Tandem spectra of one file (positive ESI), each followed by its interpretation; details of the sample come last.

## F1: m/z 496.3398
**DOMINANT, >50%** 184.073 [C5H15NO4P+]	104.107 [C5H14NO+]
**MINOR, 4-15%** 478.329 [C24H49NO6P+]	86.096 [C5H12N+]
**TRACE, <4%** 313.273	258.110	125.000	60.081
Call: lysophosphatidylcholine; LPC 16:0; C24H50NO7P; [M+H]+. Elutes at 7.1 min.

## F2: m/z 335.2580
**DOMINANT, >50%** 335.258 [C21H35O3+ (precursor)]	109.101 [C8H13+]	95.085 [C7H11+]	81.070 [C6H9+]	67.054 [C5H7+]
**MAJOR, 15-50%** 135.117 [C10H15+]	123.117 [C9H15+]	121.101 [C9H13+]	107.085 [C8H11+]	93.070 [C7H9+]
Call: The ion is C21H35O3+. Elutes at 7.3 min.

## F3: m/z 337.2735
**DOMINANT, >50%** 337.275 [C21H37O3+ (precursor)]	109.101 [C8H13+]	95.086 [C7H11+]	81.070 [C6H9+]	69.070 [C5H9+]	67.054 [C5H7+]
**MAJOR, 15-50%** 123.117 [C9H15+]	83.085 [C6H11+]	57.034 [C3H5O+]	55.055 [C4H7+]
Call: The ion is C21H37O3+. Elutes at 7.7 min.

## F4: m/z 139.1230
**DOMINANT, >50%** 139.123 [C8H15N2+ (precursor)]
**MAJOR, 15-50%** 116.972	97.076 [C5H9N2+]
**MINOR, 4-15%** 121.040	111.092 [C6H11N2+]	98.984	98.096 [C6H12N+]	70.065 [C4H8N+]
**TRACE, <4%** 122.096 [C8H12N+]	96.081 [C6H10N+]
Call: The ion is C8H15N2+. Elutes at 8.7 min.

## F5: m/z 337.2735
**DOMINANT, >50%** 337.275 [C21H37O3+ (precursor)]	109.101 [C8H13+]	95.086 [C7H11+]	81.070 [C6H9+]	67.055 [C5H7+]
**MAJOR, 15-50%** 93.070 [C7H9+]	83.085 [C6H11+]	69.070 [C5H9+]	57.034 [C3H5O+]	55.055 [C4H7+]
Call: The ion is C21H37O3+. Elutes at 7.9 min.

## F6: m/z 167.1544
**DOMINANT, >50%** 167.154 [C10H19N2+ (precursor)]
**MAJOR, 15-50%** 125.107 [C7H13N2+]	84.960
**MINOR, 4-15%** 143.966	142.967	139.123 [C8H15N2+]	125.964	124.112 [C8H14N+]	120.081	102.948
Call: The ion is C10H19N2+. Elutes at 8.2 min.

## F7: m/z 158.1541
**DOMINANT, >50%** 158.154 [C9H20NO+ (precursor)]
**MAJOR, 15-50%** 102.091 [C5H12NO+]
**MINOR, 4-15%** 114.091 [C6H12NO+]	57.070 [C4H9+]
**TRACE, <4%** 113.108
Call: Ion C9H20NO+, likely [M+H]+ of C9H19NO; structure open. Elutes at 9.0 min.
Candidates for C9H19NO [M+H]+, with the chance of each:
N,N-dibutylformamide, CCCCN(C=O)CCCC, p=0.30
N-tert-butyl-2,2-dimethylpropanamide, CC(C)(C)NC(=O)C(C)(C)C, p=0.05
none of these, p=0.65

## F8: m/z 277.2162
**DOMINANT, >50%** 235.169 [C15H23O2+]
**MAJOR, 15-50%** 277.216 [C18H29O2+ (precursor)]	213.923	135.117 [C10H15+]	121.101 [C9H13+]	107.086 [C8H11+]	93.070 [C7H9+]	81.070 [C6H9+]
**MINOR, 4-15%** 149.132 [C11H17+]	67.054 [C5H7+]
Call: The ion is C18H29O2+. Elutes at 7.3 min.

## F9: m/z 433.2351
**DOMINANT, >50%** 261.221 [C18H29O+]	98.984 [H4O4P+]
**MAJOR, 15-50%** 335.258 [C21H35O3+]	243.211 [C18H27+]	173.021 [C3H10O6P+]	155.010 [C3H8O5P+]	135.117 [C10H15+]	121.101 [C9H13+]	95.086 [C7H11+]	81.070 [C6H9+]
Call: Ion C21H38O7P+, likely [M+H]+ of C21H37O7P; structure open. Class: Glycerophospholipids. Elutes at 7.2 min.

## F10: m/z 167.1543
**DOMINANT, >50%** 167.154 [C10H19N2+ (precursor)]
**MAJOR, 15-50%** 125.107 [C7H13N2+]
**MINOR, 4-15%** 143.967	142.967	139.123 [C8H15N2+]	126.128 [C8H16N+]	125.972	125.964	124.112 [C8H14N+]	84.960
Call: The ion is C10H19N2+. Elutes at 8.3 min.

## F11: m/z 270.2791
**DOMINANT, >50%** 270.279 [C17H36NO+ (precursor)]
**MAJOR, 15-50%** 158.154 [C9H20NO+]	71.086 [C5H11+]	57.070 [C4H9+]
**TRACE, <4%** 215.818	199.848	153.180	118.022	103.953	60.045 [C2H6NO+]
Call: Ion C17H36NO+, likely [M+H]+ of C17H35NO; structure open. Elutes at 8.7 min.
Candidates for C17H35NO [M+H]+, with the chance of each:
N,N-bis(2-ethylhexyl)formamide, CCCCC(CC)CN(C=O)CC(CC)CCCC, p=0.28
N,N-dioctylformamide, CCCCCCCCN(C=O)CCCCCCCC, p=0.06
N-octylnonanamide, CCCCCCCCNC(=O)CCCCCCCC, p=0.04
none of these, p=0.62

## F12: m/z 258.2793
**DOMINANT, >50%** 258.279 [C16H36NO+ (precursor)]
**MAJOR, 15-50%** 91.054	58.065 [C3H8N+]
**MINOR, 4-15%** 104.107 [C5H14NO+]
**TRACE, <4%** 63.030	60.003
Call: The ion is C16H36NO+. Elutes at 7.6 min.

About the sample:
Organism listed for the study: Mammalia
Acquired on: Q Exactive
Study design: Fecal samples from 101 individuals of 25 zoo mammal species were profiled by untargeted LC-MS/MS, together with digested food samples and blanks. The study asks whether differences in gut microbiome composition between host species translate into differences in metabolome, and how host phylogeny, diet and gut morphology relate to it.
Extract: 50% methanol
Method: LC-MS/MS, Q Exactive, DDA
Material: in vitro digested food
Project: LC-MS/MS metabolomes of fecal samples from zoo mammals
Tags: Feces
